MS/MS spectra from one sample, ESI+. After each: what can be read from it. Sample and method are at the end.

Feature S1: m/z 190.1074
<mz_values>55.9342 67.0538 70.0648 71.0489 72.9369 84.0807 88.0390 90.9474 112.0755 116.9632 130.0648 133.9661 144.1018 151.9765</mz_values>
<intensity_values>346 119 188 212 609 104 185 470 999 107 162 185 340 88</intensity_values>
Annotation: The ion is C8H16NO4+. RT = 1.4 min.
Fragment ions: 144.1018 = C7H14NO2+ (loss of CH2O2); 112.0755 = C6H10NO+ (loss of C2H6O3); 88.0390 = C3H6NO2+; 84.0807 = C5H10N+; 71.0489 = C4H7O+; 70.0648 = C4H8N+; 67.0538 = C5H7+

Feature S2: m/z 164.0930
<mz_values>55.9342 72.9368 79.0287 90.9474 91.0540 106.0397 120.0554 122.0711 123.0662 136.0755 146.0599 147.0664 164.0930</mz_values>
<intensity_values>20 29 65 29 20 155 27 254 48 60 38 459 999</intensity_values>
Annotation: Likely formula C7H9N5 ([M+H]+, ion C7H10N5+). RT = 1.2 min.
Fragment ions: 164.0930 = C7H10N5+ (precursor); 147.0664 = C7H7N4+ (loss of NH3); 123.0662 = C5H7N4+ (loss of C2H3N); 122.0711 = C6H8N3+ (loss of CH2N2); 120.0554 = C6H6N3+ (loss of CH4N2); 106.0397 = C5H4N3+ (loss of C2H6N2); 79.0287 = C4H3N2+ (loss of C3H7N3)

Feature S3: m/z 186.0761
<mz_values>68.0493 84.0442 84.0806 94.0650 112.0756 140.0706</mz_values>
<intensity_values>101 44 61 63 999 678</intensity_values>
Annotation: Likely formula C8H11NO4 ([M+H]+, ion C8H12NO4+). RT = 1.4 min.
Candidates for C8H11NO4 [M+H]+, with the chance of each: CC(=O)CN1C(=O)CCC1C(=O)O (in silico) (9%); 1-(2-oxopropanoyl)pyrrolidine-2-carboxylic acid, CC(=O)C(=O)N1CCCC1C(=O)O (5%); not listed (86%)
Fragment ions: 140.0706 = C7H10NO2+ (loss of CH2O2); 112.0756 = C6H10NO+ (loss of C2H2O3); 94.0650 = C6H8N+ (loss of C2H4O4); 84.0806 = C5H10N+; 84.0442 = C4H6NO+; 68.0493 = C4H6N+

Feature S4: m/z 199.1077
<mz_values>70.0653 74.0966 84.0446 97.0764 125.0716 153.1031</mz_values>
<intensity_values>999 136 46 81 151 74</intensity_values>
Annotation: The ion is C9H15N2O3+. RT = 1.3 min.
Fragment ions: 125.0716 = C6H9N2O+ (loss of C3H6O2); 97.0764 = C5H9N2+; 84.0446 = C4H6NO+; 74.0966 = C4H12N+; 70.0653 = C4H8N+

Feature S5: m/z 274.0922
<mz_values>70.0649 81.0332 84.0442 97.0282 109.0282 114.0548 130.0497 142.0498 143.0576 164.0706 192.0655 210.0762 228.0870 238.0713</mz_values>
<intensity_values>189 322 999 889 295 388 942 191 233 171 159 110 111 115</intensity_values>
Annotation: The ion is C11H16NO7+. Likely class: Carboxylic acids and derivatives. RT = 0.9 min.
Candidates for C11H17NO8 [M+H-H2O]+, with the chance of each: O=C(O)C1CCC(=O)N1CC1(O)OCC(O)C(O)C1O (8%); N-Fructosyl pyroglutamate, O=C(O)C1CCC(=O)N1CC1(O)OC(CO)C(O)C1O (4%); not listed (88%)
Fragment ions: 238.0713 = C11H12NO5+ (loss of 2 H2O); 228.0870 = C10H14NO5+ (loss of CH2O2); 210.0762 = C10H12NO4+ (loss of CH2O2 + H2O); 192.0655 = C10H10NO3+ (loss of CH6O4); 164.0706 = C9H10NO2+; 142.0498 = C6H8NO3+; 130.0497 = C5H8NO3+; 114.0548 = C5H8NO2+; 109.0282 = C6H5O2+; 97.0282 = C5H5O2+; 84.0442 = C4H6NO+; 81.0332 = C5H5O+; 70.0649 = C4H8N+

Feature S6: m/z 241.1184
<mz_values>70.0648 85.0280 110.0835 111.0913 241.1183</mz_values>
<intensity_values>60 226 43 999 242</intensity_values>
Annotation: The ion is C11H17N2O4+. Likely class: Carboxylic acids and derivatives. RT = 1.3 min.
Candidates for C11H16N2O4 [M+H]+, with the chance of each: Cc1nc(C)n(C(CCC(=O)O)C(=O)O)c1C (in silico) (10%); not listed (90%)
Fragment ions: 241.1183 = C11H17N2O4+ (precursor); 111.0913 = C6H11N2+; 85.0280 = C4H5O2+; 70.0648 = C4H8N+

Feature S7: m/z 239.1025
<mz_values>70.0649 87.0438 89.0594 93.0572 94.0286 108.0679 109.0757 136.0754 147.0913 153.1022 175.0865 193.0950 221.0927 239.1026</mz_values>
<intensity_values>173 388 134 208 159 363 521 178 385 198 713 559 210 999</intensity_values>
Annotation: Likely formula C11H14N2O4 ([M+H]+, ion C11H15N2O4+). Likely class: Carboxylic acids and derivatives. RT = 1.4 min.
Fragment ions: 239.1026 = C11H15N2O4+ (precursor); 221.0927 = C11H13N2O3+ (loss of H2O); 175.0865 = C10H11N2O+ (loss of CH2O2 + H2O); 153.1022 = C8H13N2O+ (loss of C3H2O3); 147.0913 = C9H11N2+ (loss of C2H4O4); 136.0754 = C8H10NO+; 109.0757 = C6H9N2+; 108.0679 = C6H8N2+•; 94.0286 = C5H4NO+; 93.0572 = C6H7N+•; 89.0594 = C4H9O2+; 87.0438 = C4H7O2+; 70.0649 = C4H8N+

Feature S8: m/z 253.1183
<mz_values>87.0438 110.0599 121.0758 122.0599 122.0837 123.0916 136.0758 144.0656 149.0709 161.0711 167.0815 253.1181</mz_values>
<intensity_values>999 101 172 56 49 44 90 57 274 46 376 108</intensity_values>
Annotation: The ion is C12H17N2O4+. RT = 1.2 min.
Fragment ions: 253.1181 = C12H17N2O4+ (precursor); 167.0815 = C8H11N2O2+ (loss of C4H6O2); 161.0711 = C9H9N2O+ (loss of C3H8O3); 149.0709 = C8H9N2O+; 144.0656 = C6H10NO3+; 136.0758 = C8H10NO+; 123.0916 = C7H11N2+; 122.0599 = C7H8NO+; 121.0758 = C7H9N2+; 110.0599 = C6H8NO+; 87.0438 = C4H7O2+

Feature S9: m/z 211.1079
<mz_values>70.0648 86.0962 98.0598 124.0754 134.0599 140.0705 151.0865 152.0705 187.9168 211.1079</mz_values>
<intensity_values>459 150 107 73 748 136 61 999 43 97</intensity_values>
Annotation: The ion is C10H15N2O3+. RT = 1.4 min.
Fragment ions: 211.1079 = C10H15N2O3+ (precursor); 152.0705 = C8H10NO2+ (loss of C2H5NO); 151.0865 = C8H11N2O+ (loss of C2H4O2); 140.0705 = C7H10NO2+ (loss of C3H5NO); 134.0599 = C8H8NO+ (loss of C2H7NO2); 124.0754 = C7H10NO+ (loss of C3H5NO2); 98.0598 = C5H8NO+; 86.0962 = C5H12N+; 70.0648 = C4H8N+

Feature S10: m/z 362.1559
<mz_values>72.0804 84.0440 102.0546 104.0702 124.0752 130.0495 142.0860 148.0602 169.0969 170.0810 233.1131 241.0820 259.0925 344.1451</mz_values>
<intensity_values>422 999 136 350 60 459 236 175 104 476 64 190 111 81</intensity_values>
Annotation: Likely formula C14H23N3O8 ([M+H]+, ion C14H24N3O8+). Likely class: Carboxylic acids and derivatives. RT = 1.3 min.
Fragment ions: 344.1451 = C14H22N3O7+ (loss of H2O); 259.0925 = C10H15N2O6+; 241.0820 = C10H13N2O5+; 233.1131 = C9H17N2O5+; 170.0810 = C8H12NO3+; 169.0969 = C8H13N2O2+; 148.0602 = C5H10NO4+; 142.0860 = C7H12NO2+; 130.0495 = C5H8NO3+; 124.0752 = C7H10NO+; 104.0702 = C4H10NO2+; 102.0546 = C4H8NO2+; 84.0440 = C4H6NO+; 72.0804 = C4H10N+

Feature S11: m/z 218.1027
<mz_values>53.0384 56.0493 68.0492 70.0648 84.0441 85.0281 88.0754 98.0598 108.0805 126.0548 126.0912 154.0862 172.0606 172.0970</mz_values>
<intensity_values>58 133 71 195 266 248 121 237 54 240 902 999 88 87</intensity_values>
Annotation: Likely formula C9H15NO5 ([M+H]+, ion C9H16NO5+). Likely class: Carboxylic acids and derivatives. RT = 1.1 min.
Candidates for C9H15NO5 [M+H]+, with the chance of each: CC(=O)C(C)NC(CCC(=O)O)C(=O)O (in silico) (18%); not listed (82%)
Fragment ions: 172.0970 = C8H14NO3+ (loss of CH2O2); 172.0606 = C7H10NO4+ (loss of C2H6O); 154.0862 = C8H12NO2+ (loss of CH2O2 + H2O); 126.0912 = C7H12NO+ (loss of C2H4O4); 126.0548 = C6H8NO2+ (loss of C3H8O3); 108.0805 = C7H10N+; 98.0598 = C5H8NO+; 88.0754 = C4H10NO+; 85.0281 = C4H5O2+; 84.0441 = C4H6NO+; 70.0648 = C4H8N+; 68.0492 = C4H6N+; 56.0493 = C3H6N+; 53.0384 = C4H5+

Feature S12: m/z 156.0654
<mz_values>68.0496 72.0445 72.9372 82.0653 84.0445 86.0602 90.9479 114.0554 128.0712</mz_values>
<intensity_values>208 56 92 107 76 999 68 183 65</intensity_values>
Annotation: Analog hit: 5-aminolevulinic acid | NCC(=O)CCC(=O)O | [M+H-H2O]+ | delta +42.0106 | +C2H2O. That gives C7H10NO3+. Treat the relationship as a lead only. RT = 1.2 min.
Fragment ions: 128.0712 = C6H10NO2+ (loss of CO); 114.0554 = C5H8NO2+ (loss of C2H2O); 86.0602 = C4H8NO+ (loss of C3H2O2); 84.0445 = C4H6NO+ (loss of C3H4O2); 72.0445 = C3H6NO+ (loss of C4H4O2); 68.0496 = C4H6N+ (loss of C3H4O3)

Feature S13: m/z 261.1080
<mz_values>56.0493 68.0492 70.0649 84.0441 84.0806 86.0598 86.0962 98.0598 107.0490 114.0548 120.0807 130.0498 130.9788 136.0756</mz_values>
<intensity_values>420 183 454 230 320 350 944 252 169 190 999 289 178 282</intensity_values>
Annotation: Likely formula C10H16N2O6 ([M+H]+, ion C10H17N2O6+). Likely class: Carboxylic acids and derivatives. RT = 1.2 min.
Fragment ions: 136.0756 = C8H10NO+; 130.0498 = C5H8NO3+; 120.0807 = C8H10N+; 114.0548 = C5H8NO2+; 107.0490 = C7H7O+; 98.0598 = C5H8NO+; 86.0962 = C5H12N+; 86.0598 = C4H8NO+; 84.0806 = C5H10N+; 84.0441 = C4H6NO+; 70.0649 = C4H8N+; 68.0492 = C4H6N+; 56.0493 = C3H6N+

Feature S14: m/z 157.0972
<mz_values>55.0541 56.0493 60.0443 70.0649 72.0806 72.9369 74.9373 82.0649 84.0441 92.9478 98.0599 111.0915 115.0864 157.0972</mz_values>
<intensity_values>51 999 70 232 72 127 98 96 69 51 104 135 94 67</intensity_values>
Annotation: Likely formula C7H12N2O2 ([M+H]+, ion C7H13N2O2+). RT = 1.1 min.
Fragment ions: 157.0972 = C7H13N2O2+ (precursor); 115.0864 = C5H11N2O+ (loss of C2H2O); 111.0915 = C6H11N2+ (loss of CH2O2); 98.0599 = C5H8NO+ (loss of C2H5NO); 84.0441 = C4H6NO+ (loss of C3H7NO); 82.0649 = C5H8N+ (loss of C2H5NO2); 72.0806 = C4H10N+ (loss of C3H3NO2); 70.0649 = C4H8N+ (loss of C3H5NO2); 60.0443 = C2H6NO+ (loss of C5H7NO); 56.0493 = C3H6N+; 55.0541 = C4H7+

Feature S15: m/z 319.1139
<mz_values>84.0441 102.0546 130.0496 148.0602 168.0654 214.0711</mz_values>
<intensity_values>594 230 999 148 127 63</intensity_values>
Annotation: Likely formula C12H18N2O8 ([M+H]+, ion C12H19N2O8+). Likely class: Carboxylic acids and derivatives. RT = 1.2 min.
Candidates for C12H18N2O8 [M+H]+, with the chance of each: CC(=O)NC(CCC(=O)NC(CCC(=O)O)C(=O)O)C(=O)O (in silico) (19%); CC(=O)NC(CCC(=O)O)C(=O)NC(CCC(=O)O)C(=O)O (4%); not listed (77%)
Fragment ions: 214.0711 = C9H12NO5+; 168.0654 = C8H10NO3+; 148.0602 = C5H10NO4+; 130.0496 = C5H8NO3+; 102.0546 = C4H8NO2+; 84.0441 = C4H6NO+

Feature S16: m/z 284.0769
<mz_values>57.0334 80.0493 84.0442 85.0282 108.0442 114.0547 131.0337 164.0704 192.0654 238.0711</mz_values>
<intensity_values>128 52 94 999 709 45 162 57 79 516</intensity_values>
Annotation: The ion is C12H14NO7+. RT = 0.9 min.
Fragment ions: 238.0711 = C11H12NO5+ (loss of CH2O2); 192.0654 = C10H10NO3+ (loss of C2H4O4); 164.0704 = C9H10NO2+; 131.0337 = C5H7O4+; 114.0547 = C5H8NO2+; 108.0442 = C6H6NO+; 85.0282 = C4H5O2+; 84.0442 = C4H6NO+; 80.0493 = C5H6N+; 57.0334 = C3H5O+

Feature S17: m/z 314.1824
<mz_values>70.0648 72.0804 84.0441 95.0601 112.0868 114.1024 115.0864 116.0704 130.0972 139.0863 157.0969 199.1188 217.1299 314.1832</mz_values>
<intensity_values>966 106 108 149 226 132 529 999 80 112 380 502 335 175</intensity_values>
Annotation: Likely formula C13H23N5O4 ([M+H]+, ion C13H24N5O4+). Likely class: Polypeptides. RT = 1.4 min.
Candidates for C13H23N5O4 [M+H]+, with the chance of each: CC(=O)NC(CCCNC(=N)N)C(=O)N1CCCC1C(=O)O (in silico) (21%); not listed (79%)
Fragment ions: 314.1832 = C13H24N5O4+ (precursor); 217.1299 = C8H17N4O3+ (loss of C5H7NO); 199.1188 = C8H15N4O2+; 157.0969 = C7H13N2O2+; 139.0863 = C7H11N2O+; 130.0972 = C5H12N3O+; 116.0704 = C5H10NO2+; 115.0864 = C5H11N2O+; 114.1024 = C5H12N3+; 112.0868 = C5H10N3+; 95.0601 = C5H7N2+; 84.0441 = C4H6NO+; 72.0804 = C4H10N+; 70.0648 = C4H8N+

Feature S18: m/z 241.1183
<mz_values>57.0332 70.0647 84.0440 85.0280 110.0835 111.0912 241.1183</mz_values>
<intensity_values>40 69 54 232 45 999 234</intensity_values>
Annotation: The ion is C11H17N2O4+. Likely class: Carboxylic acids and derivatives. RT = 0.9 min.
Fragment ions: 241.1183 = C11H17N2O4+ (precursor); 111.0912 = C6H11N2+; 85.0280 = C4H5O2+; 84.0440 = C4H6NO+; 70.0647 = C4H8N+; 57.0332 = C3H5O+

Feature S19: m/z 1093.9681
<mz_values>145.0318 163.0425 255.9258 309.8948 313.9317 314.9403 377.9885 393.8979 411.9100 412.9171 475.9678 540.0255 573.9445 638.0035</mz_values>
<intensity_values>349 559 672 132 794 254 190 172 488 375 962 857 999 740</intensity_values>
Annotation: Unknown. RT = 1.2 min

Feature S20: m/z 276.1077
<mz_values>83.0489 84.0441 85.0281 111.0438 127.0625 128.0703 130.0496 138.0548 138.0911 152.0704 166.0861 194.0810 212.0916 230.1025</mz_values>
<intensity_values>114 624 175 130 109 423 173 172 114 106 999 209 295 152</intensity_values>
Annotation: Likely formula C11H17NO7 ([M+H]+, ion C11H18NO7+). Likely class: Carboxylic acids and derivatives. RT = 0.9 min.
Fragment ions: 230.1025 = C10H16NO5+ (loss of CH2O2); 212.0916 = C10H14NO4+ (loss of CH2O2 + H2O); 194.0810 = C10H12NO3+ (loss of CH6O4); 166.0861 = C9H12NO2+; 152.0704 = C8H10NO2+; 138.0911 = C8H12NO+; 138.0548 = C7H8NO2+; 130.0496 = C5H8NO3+; 128.0703 = C6H10NO2+; 111.0438 = C6H7O2+; 85.0281 = C4H5O2+; 84.0441 = C4H6NO+; 83.0489 = C5H7O+

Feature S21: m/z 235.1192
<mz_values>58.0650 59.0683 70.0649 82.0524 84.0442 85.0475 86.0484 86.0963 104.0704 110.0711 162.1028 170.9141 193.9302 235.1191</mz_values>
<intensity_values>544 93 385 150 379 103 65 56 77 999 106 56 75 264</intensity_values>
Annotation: [M+H]+ of C11H14N4O2: Cyclo(his-pro), O=C1C(Cc2cnc[nH]2)N=C(O)C2CCCN12. Likely class: Carboxylic acids and derivatives. RT = 1.1 min.
Candidates for C11H14N4O2 [M+H]+, with the chance of each: Cyclo(his-pro), O=C1C(Cc2cnc[nH]2)N=C(O)C2CCCN12 (92%); not listed (8%)
Fragment ions: 235.1191 = C11H15N4O2+ (precursor); 162.1028 = C9H12N3+ (loss of C2H3NO2); 110.0711 = C5H8N3+ histidine immonium; 104.0704 = C4H10NO2+; 86.0963 = C5H12N+; 84.0442 = C4H6NO+; 70.0649 = C4H8N+ pyrrolinium (proline/pyrrolidine immonium); 58.0650 = C3H8N+

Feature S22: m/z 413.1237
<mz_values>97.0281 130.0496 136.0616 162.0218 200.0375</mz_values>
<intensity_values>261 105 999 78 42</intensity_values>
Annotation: Likely formula C15H20N6O6S ([M+H]+, ion C15H21N6O6S+). Likely class: 5'-deoxyribonucleosides. RT = 1.4 min.
Candidates for C15H20N6O6S [M+H]+, with the chance of each: CC(=O)NC(CSCC1OC(n2cnc3c(N)ncnc32)C(O)C1O)C(=O)O (in silico) (22%); not listed (78%)
Fragment ions: 200.0375 = C8H10NO3S+; 162.0218 = C5H8NO3S+; 136.0616 = C5H6N5+; 130.0496 = C5H8NO3+; 97.0281 = C5H5O2+

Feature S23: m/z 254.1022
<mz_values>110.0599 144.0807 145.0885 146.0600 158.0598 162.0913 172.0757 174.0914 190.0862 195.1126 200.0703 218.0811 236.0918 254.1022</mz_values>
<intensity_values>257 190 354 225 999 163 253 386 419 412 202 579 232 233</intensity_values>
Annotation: The ion is C12H16NO5+. RT = 1.3 min.
Fragment ions: 254.1022 = C12H16NO5+ (precursor); 236.0918 = C12H14NO4+ (loss of H2O); 218.0811 = C12H12NO3+ (loss of 2 H2O); 200.0703 = C12H10NO2+ (loss of 3 H2O); 190.0862 = C11H12NO2+ (loss of CH2O2 + H2O); 174.0914 = C11H12NO+ (loss of CH4O4); 172.0757 = C11H10NO+ (loss of CH6O4); 162.0913 = C10H12NO+ (loss of C2H4O4); 158.0598 = C10H8NO+ (loss of C2H8O4); 146.0600 = C9H8NO+; 145.0885 = C10H11N+•; 144.0807 = C10H10N+; 110.0599 = C6H8NO+

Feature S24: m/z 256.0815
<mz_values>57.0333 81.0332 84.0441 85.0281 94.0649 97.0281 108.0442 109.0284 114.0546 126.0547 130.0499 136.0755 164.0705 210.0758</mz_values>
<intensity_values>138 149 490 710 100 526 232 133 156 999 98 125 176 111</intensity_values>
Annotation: The ion is C11H14NO6+. RT = 0.9 min.
Fragment ions: 210.0758 = C10H12NO4+ (loss of CH2O2); 164.0705 = C9H10NO2+ (loss of C2H4O4); 136.0755 = C8H10NO+; 130.0499 = C5H8NO3+; 126.0547 = C6H8NO2+; 114.0546 = C5H8NO2+; 109.0284 = C6H5O2+; 108.0442 = C6H6NO+; 97.0281 = C5H5O2+; 94.0649 = C6H8N+; 85.0281 = C4H5O2+; 84.0441 = C4H6NO+; 81.0332 = C5H5O+; 57.0333 = C3H5O+

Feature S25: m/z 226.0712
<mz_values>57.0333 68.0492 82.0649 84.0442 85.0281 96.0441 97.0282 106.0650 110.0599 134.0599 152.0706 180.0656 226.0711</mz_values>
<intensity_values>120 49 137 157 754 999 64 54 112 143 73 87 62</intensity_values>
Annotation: The ion is C10H12NO5+. RT = 0.9 min.
Fragment ions: 226.0711 = C10H12NO5+ (precursor); 180.0656 = C9H10NO3+ (loss of CH2O2); 152.0706 = C8H10NO2+ (loss of C2H2O3); 134.0599 = C8H8NO+ (loss of C2H4O4); 110.0599 = C6H8NO+; 106.0650 = C7H8N+; 97.0282 = C5H5O2+; 96.0441 = C5H6NO+; 85.0281 = C4H5O2+; 84.0442 = C4H6NO+; 82.0649 = C5H8N+; 68.0492 = C4H6N+; 57.0333 = C3H5O+

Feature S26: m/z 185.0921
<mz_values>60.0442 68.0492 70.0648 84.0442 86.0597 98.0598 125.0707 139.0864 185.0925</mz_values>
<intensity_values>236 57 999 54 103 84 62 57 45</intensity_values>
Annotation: The ion is C8H13N2O3+. RT = 1.3 min.
Fragment ions: 185.0925 = C8H13N2O3+ (precursor); 139.0864 = C7H11N2O+ (loss of CH2O2); 125.0707 = C6H9N2O+ (loss of C2H4O2); 98.0598 = C5H8NO+ (loss of C3H5NO2); 86.0597 = C4H8NO+ (loss of C4H5NO2); 84.0442 = C4H6NO+; 70.0648 = C4H8N+; 68.0492 = C4H6N+; 60.0442 = C2H6NO+

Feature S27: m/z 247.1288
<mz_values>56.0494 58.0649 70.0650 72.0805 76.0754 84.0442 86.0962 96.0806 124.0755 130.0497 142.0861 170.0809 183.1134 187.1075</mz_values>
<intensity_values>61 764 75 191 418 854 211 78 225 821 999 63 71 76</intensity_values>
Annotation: Likely formula C10H18N2O5 ([M+H]+, ion C10H19N2O5+). Likely class: Carboxylic acids and derivatives. RT = 1.3 min.
Fragment ions: 187.1075 = C8H15N2O3+ (loss of C2H4O2); 183.1134 = C9H15N2O2+ (loss of CH2O2 + H2O); 170.0809 = C8H12NO3+ (loss of C2H7NO2); 142.0861 = C7H12NO2+; 130.0497 = C5H8NO3+; 124.0755 = C7H10NO+; 96.0806 = C6H10N+; 86.0962 = C5H12N+; 84.0442 = C4H6NO+; 76.0754 = C3H10NO+; 72.0805 = C4H10N+; 70.0650 = C4H8N+; 58.0649 = C3H8N+; 56.0494 = C3H6N+

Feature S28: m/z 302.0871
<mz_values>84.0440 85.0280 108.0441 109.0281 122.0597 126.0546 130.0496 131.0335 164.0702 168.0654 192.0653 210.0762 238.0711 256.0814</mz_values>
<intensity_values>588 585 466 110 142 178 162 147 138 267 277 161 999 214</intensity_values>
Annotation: Likely formula C12H15NO8 ([M+H]+, ion C12H16NO8+). Likely class: Carboxylic acids and derivatives. RT = 1.2 min.
Fragment ions: 256.0814 = C11H14NO6+ (loss of CH2O2); 238.0711 = C11H12NO5+ (loss of CH2O2 + H2O); 210.0762 = C10H12NO4+ (loss of C2H4O4); 192.0653 = C10H10NO3+; 168.0654 = C8H10NO3+; 164.0702 = C9H10NO2+; 131.0335 = C5H7O4+; 130.0496 = C5H8NO3+; 126.0546 = C6H8NO2+; 122.0597 = C7H8NO+; 109.0281 = C6H5O2+; 108.0441 = C6H6NO+; 85.0280 = C4H5O2+; 84.0440 = C4H6NO+

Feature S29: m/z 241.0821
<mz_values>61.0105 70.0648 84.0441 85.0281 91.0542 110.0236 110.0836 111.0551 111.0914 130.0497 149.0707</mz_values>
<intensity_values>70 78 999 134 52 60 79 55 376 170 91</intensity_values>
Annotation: The ion is C10H13N2O5+. Likely class: Carboxylic acids and derivatives. RT = 1.2 min.
Candidates, with the chance of each: PyroGlu-Glu, O=C(O)CCC(NC(=O)C1CCC(=O)N1)C(=O)O as [M+H-H2O]+ (20%); O=C(O)CCC1N=C(O)C(CCC(=O)O)N=C1O as [M+H-H2O]+ (6%); 2-(1H-pyrrole-2-carbonylamino)pentanedioic acid, O=C(O)CCC(NC(=O)c1ccc[nH]1)C(=O)O as [M+H]+ (4%); NC(CCC(=O)O)C(=O)N1C(=O)CCC1C(=O)O as [M+H-H2O]+ (in silico) (3%); not listed (67%)
Fragment ions: 149.0707 = C8H9N2O+ (loss of C2H4O4); 130.0497 = C5H8NO3+; 111.0914 = C6H11N2+; 111.0551 = C5H7N2O+; 110.0236 = C5H4NO2+; 91.0542 = C7H7+; 85.0281 = C4H5O2+; 84.0441 = C4H6NO+; 70.0648 = C4H8N+

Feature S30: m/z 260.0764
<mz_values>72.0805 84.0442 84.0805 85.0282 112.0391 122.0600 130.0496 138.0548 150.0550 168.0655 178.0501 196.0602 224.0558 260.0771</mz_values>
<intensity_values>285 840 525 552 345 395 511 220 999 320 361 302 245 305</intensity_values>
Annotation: Ion formula probably C10H14NO7+. Likely class: Carboxylic acids and derivatives. RT = 1.3 min.
Fragment ions: 260.0771 = C10H14NO7+ (precursor); 224.0558 = C10H10NO5+ (loss of 2 H2O); 196.0602 = C9H10NO4+ (loss of CH2O2 + H2O); 178.0501 = C9H8NO3+ (loss of CH6O4); 168.0655 = C8H10NO3+ (loss of C2H4O4); 150.0550 = C8H8NO2+; 138.0548 = C7H8NO2+; 130.0496 = C5H8NO3+; 122.0600 = C7H8NO+; 112.0391 = C5H6NO2+; 85.0282 = C4H5O2+; 84.0805 = C5H10N+; 84.0442 = C4H6NO+; 72.0805 = C4H10N+

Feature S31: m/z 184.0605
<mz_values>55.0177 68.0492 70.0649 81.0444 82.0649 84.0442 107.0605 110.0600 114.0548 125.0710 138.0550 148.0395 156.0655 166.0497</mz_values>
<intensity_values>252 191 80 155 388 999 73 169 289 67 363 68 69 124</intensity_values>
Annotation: The ion is C8H10NO4+. RT = 1.2 min.
Fragment ions: 166.0497 = C8H8NO3+ (loss of H2O); 156.0655 = C7H10NO3+ (loss of CO); 148.0395 = C8H6NO2+ (loss of 2 H2O); 138.0550 = C7H8NO2+ (loss of CH2O2); 114.0548 = C5H8NO2+ (loss of C3H2O2); 110.0600 = C6H8NO+ (loss of C2H2O3); 84.0442 = C4H6NO+; 82.0649 = C5H8N+; 70.0649 = C4H8N+; 68.0492 = C4H6N+; 55.0177 = C3H3O+

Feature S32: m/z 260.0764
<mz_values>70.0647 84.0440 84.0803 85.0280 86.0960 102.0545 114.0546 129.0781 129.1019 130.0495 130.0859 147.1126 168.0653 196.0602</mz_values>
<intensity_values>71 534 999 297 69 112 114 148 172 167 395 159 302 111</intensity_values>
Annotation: Likely formula C10H13NO7 ([M+H]+, ion C10H14NO7+). RT = 0.9 min.
Fragment ions: 196.0602 = C9H10NO4+ (loss of CH2O2 + H2O); 168.0653 = C8H10NO3+ (loss of C2H4O4); 130.0859 = C6H12NO2+; 130.0495 = C5H8NO3+; 114.0546 = C5H8NO2+; 102.0545 = C4H8NO2+; 85.0280 = C4H5O2+; 84.0803 = C5H10N+; 84.0440 = C4H6NO+; 70.0647 = C4H8N+

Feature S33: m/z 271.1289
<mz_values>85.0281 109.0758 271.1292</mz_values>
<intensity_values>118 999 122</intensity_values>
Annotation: Ion formula probably C12H19N2O5+. RT = 1.3 min.
Candidates for C12H18N2O5 [M+H]+, with the chance of each: 2-(4-aminoanilino)-6-(hydroxymethyl)oxane-3,4,5-triol, Nc1ccc(NC2OC(CO)C(O)C(O)C2O)cc1 (13%); 3,4,5,6-tetrahydroxy-N'-phenylhexanehydrazide, O=C(CC(O)C(O)C(O)CO)NNc1ccccc1 (4%); not listed (83%)
Fragment ions: 271.1292 = C12H19N2O5+ (precursor); 109.0758 = C6H9N2+; 85.0281 = C4H5O2+

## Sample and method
Organism: Amycolatopsis japonicum
Mass spectrometer: Orbitrap ID-X
Preparation in this study: Agar plate cultures sampled spatially; non-targeted LC-MS/MS on Orbitrap ID-X.
Genotype: EDDS gene deletion mutant
Setting: agar plate
Project: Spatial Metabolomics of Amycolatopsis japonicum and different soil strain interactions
